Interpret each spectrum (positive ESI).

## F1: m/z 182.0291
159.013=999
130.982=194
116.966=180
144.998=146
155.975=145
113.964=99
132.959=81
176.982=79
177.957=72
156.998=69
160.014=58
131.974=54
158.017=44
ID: Unassigned. Retention time: 17 s.

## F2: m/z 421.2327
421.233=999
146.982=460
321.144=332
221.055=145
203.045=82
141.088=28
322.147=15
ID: C18H39NaO7P+; most likely C18H39O7P as [M+Na]+. No structure assigned. Likely class: Organic phosphoric acids and derivatives. (p = 1.00). Retention time: 393 s.
Structure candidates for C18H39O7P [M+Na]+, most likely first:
  Tri(butoxyethyl)phosphate, CCCCOCCOP(=O)(OCCOCCCC)OCCOCCCC (0.17)
  something else (0.83)
Fragment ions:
  141.088: C6H14NaO2+
  146.982: C2H5NaO4P+
  203.045: C6H13NaO4P+
  221.055: C6H15NaO5P+
  321.144: C12H27NaO6P+
  421.233: C18H39NaO7P+ precursor

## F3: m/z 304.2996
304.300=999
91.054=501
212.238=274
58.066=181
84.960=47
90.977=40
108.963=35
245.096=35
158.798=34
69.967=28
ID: [M]+ of C21H38N: Benzododecinium, CCCCCCCCCCCC[N+](C)(C)Cc1ccccc1, or an isomer much like it. (p = 0.95). Retention time: 367 s.
Structure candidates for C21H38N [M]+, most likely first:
  Benzododecinium, CCCCCCCCCCCC[N+](C)(C)Cc1ccccc1 (0.95)
  something else (0.05)
Fragment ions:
  58.066: C3H8N+
  91.054: C7H7+
  212.238: C14H30N+ loss of C7H8
  304.300: C21H38N+ precursor

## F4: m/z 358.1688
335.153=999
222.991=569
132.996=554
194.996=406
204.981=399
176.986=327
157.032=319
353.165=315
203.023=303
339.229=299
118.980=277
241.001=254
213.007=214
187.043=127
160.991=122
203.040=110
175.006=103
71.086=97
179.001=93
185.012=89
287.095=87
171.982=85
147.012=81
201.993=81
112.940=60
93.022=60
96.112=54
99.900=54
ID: Not annotated. Retention time: 356 s.

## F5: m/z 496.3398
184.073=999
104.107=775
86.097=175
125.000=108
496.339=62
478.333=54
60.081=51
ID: [M+H]+ of LPC 16:0, C24H50NO7P (rule-based lipid annotation). Branching and the place of the chain on the backbone are not determined. Retention time: 374 s.
Fragment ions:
  60.081: C3H10N+
  86.097: C5H12N+
  104.107: C5H14NO+
  125.000: C2H6O4P+
  184.073: C5H15NO4P+
  496.339: C24H51NO7P+ precursor

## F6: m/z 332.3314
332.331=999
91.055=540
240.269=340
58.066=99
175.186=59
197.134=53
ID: [M]+ of C23H42N: Benzyl-dimethyl-tetradecylammonium, CCCCCCCCCCCCCC[N+](C)(C)Cc1ccccc1, or an isomer much like it. Likely class: Benzene and substituted derivatives. (p = 0.95). Retention time: 407 s.
Structure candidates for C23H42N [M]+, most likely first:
  Benzyl-dimethyl-tetradecylammonium, CCCCCCCCCCCCCC[N+](C)(C)Cc1ccccc1 (0.95)
  something else (0.05)
Fragment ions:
  58.066: C3H8N+
  91.055: C7H7+
  240.269: C16H34N+ loss of C7H8
  332.331: C23H42N+ precursor

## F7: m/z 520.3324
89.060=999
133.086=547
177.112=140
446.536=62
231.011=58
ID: [M+NH4]+ of C22H46O12: undecaethylene glycol, OCCOCCOCCOCCOCCOCCOCCOCCOCCOCCOCCO. (p = 0.95). Retention time: 172 s.
Structure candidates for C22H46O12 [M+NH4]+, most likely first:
  undecaethylene glycol, OCCOCCOCCOCCOCCOCCOCCOCCOCCOCCOCCO (0.95)
  something else (0.05)
Fragment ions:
  89.060: C4H9O2+
  133.086: C6H13O3+
  177.112: C8H17O4+

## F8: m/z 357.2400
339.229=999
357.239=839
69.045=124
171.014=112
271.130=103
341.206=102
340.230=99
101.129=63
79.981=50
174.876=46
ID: Ion formula C21H34NaO3+; adduct and structure open. Another ion of the same compound would help confirm this. (p = 0.96). Retention time: 353 s.
Fragment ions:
  271.130: C15H20NaO3+ loss of C6H14
  339.229: C21H32NaO2+ loss of H2O
  357.239: C21H34NaO3+ precursor

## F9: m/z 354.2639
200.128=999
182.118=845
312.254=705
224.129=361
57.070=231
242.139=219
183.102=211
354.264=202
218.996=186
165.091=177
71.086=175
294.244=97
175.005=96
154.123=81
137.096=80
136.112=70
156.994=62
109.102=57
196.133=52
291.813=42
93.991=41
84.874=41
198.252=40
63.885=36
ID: Ion formula C20H36NO4+; adduct and structure open. (p = 1.00). Retention time: 380 s.
Fragment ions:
  57.070: C4H9+
  71.086: C5H11+
  109.102: C8H13+
  136.112: C9H14N+
  137.096: C9H13O+
  154.123: C9H16NO+
  165.091: C10H13O2+
  182.118: C10H16NO2+
  183.102: C10H15O3+
  196.133: C11H18NO2+
  200.128: C10H18NO3+
  224.129: C12H18NO3+
  242.139: C12H20NO4+
  294.244: C18H32NO2+ loss of C2H4O2
  312.254: C18H34NO3+ loss of C2H2O
  354.264: C20H36NO4+ precursor

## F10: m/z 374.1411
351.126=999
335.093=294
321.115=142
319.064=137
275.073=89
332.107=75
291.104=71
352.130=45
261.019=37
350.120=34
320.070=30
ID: Unknown. Retention time: 356 s.

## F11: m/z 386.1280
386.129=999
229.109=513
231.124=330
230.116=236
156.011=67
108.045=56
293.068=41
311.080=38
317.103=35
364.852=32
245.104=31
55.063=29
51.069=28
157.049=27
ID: C18H20N5O3S+; most likely C18H19N5O3S as [M+H]+. No structure assigned. (p = 0.98). Retention time: 308 s.
Structure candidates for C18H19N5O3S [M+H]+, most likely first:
  Nc1ccc(S(=O)(=O)Nc2nc3ccccc3nc2N2CCOCC2)cc1 (0.11)
  something else (0.89)
Fragment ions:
  108.045: C6H6NO+
  156.011: C6H6NO2S+
  229.109: C12H13N4O+
  230.116: C12H14N4O+•
  231.124: C12H15N4O+
  245.104: C12H13N4O2+
  293.068: C15H9N4O3+ loss of C3H11NS
  317.103: C18H13N4O2+ loss of H7NOS
  386.129: C18H20N5O3S+ precursor

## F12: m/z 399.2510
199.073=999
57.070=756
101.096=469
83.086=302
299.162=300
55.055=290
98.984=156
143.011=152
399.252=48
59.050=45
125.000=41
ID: [M+H]+ of C18H39O7P: Tri(butoxyethyl)phosphate, CCCCOCCOP(=O)(OCCOCCCC)OCCOCCCC. (p = 0.97). Retention time: 393 s.
Structure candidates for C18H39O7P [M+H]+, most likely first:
  Tri(butoxyethyl)phosphate, CCCCOCCOP(=O)(OCCOCCCC)OCCOCCCC (0.97)
  something else (0.03)
Fragment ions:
  55.055: C4H7+
  57.070: C4H9+
  59.050: C3H7O+
  83.086: C6H11+
  98.984: H4O4P+
  101.096: C6H13O+
  125.000: C2H6O4P+
  143.011: C2H8O5P+
  199.073: C6H16O5P+
  299.162: C12H28O6P+
  399.252: C18H40O7P+ precursor

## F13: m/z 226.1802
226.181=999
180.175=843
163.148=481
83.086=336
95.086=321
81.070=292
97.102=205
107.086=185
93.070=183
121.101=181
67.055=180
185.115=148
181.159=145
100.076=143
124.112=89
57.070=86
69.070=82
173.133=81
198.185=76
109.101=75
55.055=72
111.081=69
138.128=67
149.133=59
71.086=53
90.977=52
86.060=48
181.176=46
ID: Ion formula C13H24NO2+; adduct and structure open. (p = 1.00). Retention time: 257 s.
Structure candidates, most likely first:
  13-amino-13-oxotridecanoic acid, NC(=O)CCCCCCCCCCCC(=O)O as [M+H-H2O]+ (in silico) (0.09)
  azacyclotetradecane-2,14-dione, O=C1CCCCCCCCCCCC(=O)N1 as [M+H]+ (0.03)
  12-(methylamino)-12-oxododecanoic acid, CNC(=O)CCCCCCCCCCC(=O)O as [M+H-H2O]+ (0.03)
  something else (0.85)
Fragment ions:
  55.055: C4H7+
  57.070: C4H9+
  67.055: C5H7+
  69.070: C5H9+
  71.086: C5H11+
  81.070: C6H9+
  83.086: C6H11+
  86.060: C4H8NO+
  93.070: C7H9+
  95.086: C7H11+
  97.102: C7H13+
  100.076: C5H10NO+
  107.086: C8H11+
  109.101: C8H13+
  111.081: C7H11O+
  121.101: C9H13+
  124.112: C8H14N+
  138.128: C9H16N+ loss of C4H8O2
  149.133: C11H17+ loss of C2H7NO2
  163.148: C12H19+ loss of CH5NO2
  173.133: C13H17+ loss of 2 H2O + NH3
  180.175: C12H22N+ loss of CH2O2
  181.159: C12H21O+ loss of CH3NO
  198.185: C12H24NO+ loss of CO
  226.181: C13H24NO2+ precursor

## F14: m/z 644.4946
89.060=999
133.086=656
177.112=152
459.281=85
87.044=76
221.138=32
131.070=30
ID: C32H70NO11+; most likely C32H66O11 as [M+NH4]+. No structure assigned. (p = 0.90). Retention time: 415 s.
Structure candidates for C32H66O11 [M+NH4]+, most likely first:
  CCCCCCCCCCCCOCCOCCOCCOCCOCCOCCOCCOCCOCCOCCO (0.37)
  CC(C)CC(C)CC(CC(C)C)OCCOCCOCCOCCOCCOCCOCCOCCOCCOCCO (0.06)
  CCCCCCCCCCC(C)OCCOCCOCCOCCOCCOCCOCCOCCOCCOCCO (in silico) (0.04)
  something else (0.53)
Fragment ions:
  87.044: C4H7O2+
  89.060: C4H9O2+
  133.086: C6H13O3+
  177.112: C8H17O4+
  459.281: C20H43O11+

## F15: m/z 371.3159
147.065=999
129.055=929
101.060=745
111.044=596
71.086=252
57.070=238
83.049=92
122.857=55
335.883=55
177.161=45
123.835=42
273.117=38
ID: [M+H]+, C22H42O4, CCCCC(CC)COC(=O)CCCCC(=O)OCC(CC)CCCC, Di(2-ethylhexyl) adipate [level 2]. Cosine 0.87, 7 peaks. Retention time: 3 s.
Fragment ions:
  57.070: C4H9+
  71.086: C5H11+
  83.049: C5H7O+
  101.060: C5H9O2+
  111.044: C6H7O2+
  129.055: C6H9O3+
  147.065: C6H11O4+

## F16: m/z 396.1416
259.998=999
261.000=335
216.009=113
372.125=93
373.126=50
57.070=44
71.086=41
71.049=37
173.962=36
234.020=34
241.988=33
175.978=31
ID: No annotation. Retention time: 255 s.

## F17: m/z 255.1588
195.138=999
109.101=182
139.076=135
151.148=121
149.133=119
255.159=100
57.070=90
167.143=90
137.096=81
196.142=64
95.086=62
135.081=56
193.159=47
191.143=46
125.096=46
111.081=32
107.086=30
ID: Ion formula C14H23O4+; adduct and structure open. (p = 0.99). Retention time: 286 s.
Fragment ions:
  57.070: C4H9+
  95.086: C7H11+
  109.101: C8H13+
  125.096: C8H13O+
  135.081: C9H11O+
  137.096: C9H13O+
  139.076: C8H11O2+
  149.133: C11H17+
  151.148: C11H19+
  167.143: C11H19O+ loss of C3H4O3
  191.143: C13H19O+ loss of CH2O2 + H2O
  193.159: C13H21O+ loss of CH2O3
  195.138: C12H19O2+ loss of C2H4O2
  255.159: C14H23O4+ precursor

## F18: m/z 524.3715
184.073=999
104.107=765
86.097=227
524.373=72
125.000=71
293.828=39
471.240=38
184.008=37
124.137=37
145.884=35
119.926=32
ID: Level 3: LPC 18:0 | C26H54NO7P | [M+H]+. The spectrum gives chain length, not branching or attachment site. Retention time: 412 s.
Fragment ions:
  86.097: C5H12N+
  104.107: C5H14NO+
  125.000: C2H6O4P+
  184.073: C5H15NO4P+
  524.373: C26H55NO7P+ precursor

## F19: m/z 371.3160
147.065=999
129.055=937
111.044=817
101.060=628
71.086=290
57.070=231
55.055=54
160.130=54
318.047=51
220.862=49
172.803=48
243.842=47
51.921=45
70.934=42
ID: Level 2: Di(2-ethylhexyl) adipate | C22H42O4 | [M+H]+ | C(CC)(CCCC)COC(=O)CCCCC(=O)OCC(CC)CCCC Isomers are not excluded. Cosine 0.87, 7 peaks. Retention time: 33 s.
Fragment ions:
  55.055: C4H7+
  57.070: C4H9+
  71.086: C5H11+
  101.060: C5H9O2+
  111.044: C6H7O2+
  129.055: C6H9O3+
  147.065: C6H11O4+

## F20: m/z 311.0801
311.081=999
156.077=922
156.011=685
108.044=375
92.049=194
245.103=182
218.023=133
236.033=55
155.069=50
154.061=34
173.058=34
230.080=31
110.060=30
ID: Putatively Sulfadimethoxine (C12H14N4O4S, [M+H]+): COc1cc(NS(=O)(=O)c2ccc(N)cc2)nc(OC)n1 Ambiguous: Sulfadoxine (COc1ncnc(NS(=O)(=O)c2ccc(N)cc2)c1OC) fits too. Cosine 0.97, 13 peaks. Retention time: 217 s.
Fragment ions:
  92.049: C6H6N+
  108.044: C6H6NO+
  110.060: C6H8NO+
  154.061: C6H8N3O2+
  156.011: C6H6NO2S+
  156.077: C6H10N3O2+
  218.023: C6H8N3O4S+ loss of C6H7N
  245.103: C12H13N4O2+ loss of H2O2S
  311.081: C12H15N4O4S+ precursor

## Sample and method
MS platform: Q Exactive
This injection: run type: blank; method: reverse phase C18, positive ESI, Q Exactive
Data set: ABX 3D Mouse Plates 1-16
